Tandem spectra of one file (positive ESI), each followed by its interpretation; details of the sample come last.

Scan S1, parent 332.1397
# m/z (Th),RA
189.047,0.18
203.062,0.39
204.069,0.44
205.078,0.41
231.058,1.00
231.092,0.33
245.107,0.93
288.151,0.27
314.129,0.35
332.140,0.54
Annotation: The ion is C17H19FN3O3+. (p = 1.00). RT = 3.3 min.
Peaks: 189.047 = C10H6FN2O+ (loss of C7H13NO2); 231.058 = C12H8FN2O2+ (loss of C5H11NO); 245.107 = C17H13N2+ (loss of H6FNO3); 288.151 = C16H19FN3O+ (loss of CO2); 314.129 = C17H17FN3O2+ (loss of H2O); 332.140 = precursor

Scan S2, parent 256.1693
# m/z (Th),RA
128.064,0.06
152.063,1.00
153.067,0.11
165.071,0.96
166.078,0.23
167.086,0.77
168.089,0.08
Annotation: The ion is C17H22NO+. Likely class: Benzene and substituted derivatives. (p = 1.00). RT = 4.4 min.
Peaks: 152.063 = C12H8+•; 166.078 = C13H10+•; 167.086 = C13H11+ (loss of C4H11NO)

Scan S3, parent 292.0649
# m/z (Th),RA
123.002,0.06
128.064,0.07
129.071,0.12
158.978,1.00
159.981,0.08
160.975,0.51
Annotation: The ion is C16H16Cl2N+. Likely class: Tetralins. (p = 1.00). RT = 5.1 min.
Peaks: 129.071 = C10H9+ (loss of C6H7Cl2N); 158.978 = C7H5Cl2+ (loss of C9H11N)

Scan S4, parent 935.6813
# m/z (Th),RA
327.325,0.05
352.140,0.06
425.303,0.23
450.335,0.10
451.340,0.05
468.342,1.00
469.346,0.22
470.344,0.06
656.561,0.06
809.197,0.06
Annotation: The ion is C46H101N2O12P2+. (p = 0.98). RT = 7.5 min.
Peaks: 327.325 = C21H43O2+

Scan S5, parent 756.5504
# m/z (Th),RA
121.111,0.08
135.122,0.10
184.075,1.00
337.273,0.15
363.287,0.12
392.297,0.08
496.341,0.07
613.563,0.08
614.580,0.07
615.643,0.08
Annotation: [M+H]+ of PC 34:3, C42H78NO8P. (p = 0.94). RT = 11.7 min.
Peaks: 337.273 = C21H37O3+; 392.297 = C27H38NO+; 496.341 = C24H51NO7P+

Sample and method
Sample origin: Homo sapiens
Acquired on: maXis
Preparation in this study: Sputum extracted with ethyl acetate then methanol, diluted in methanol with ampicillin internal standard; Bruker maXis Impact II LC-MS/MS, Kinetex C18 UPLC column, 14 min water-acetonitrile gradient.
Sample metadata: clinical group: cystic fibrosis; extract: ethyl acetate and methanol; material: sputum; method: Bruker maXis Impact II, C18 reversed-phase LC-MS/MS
Study: Longitudinal CF Sputum Samples
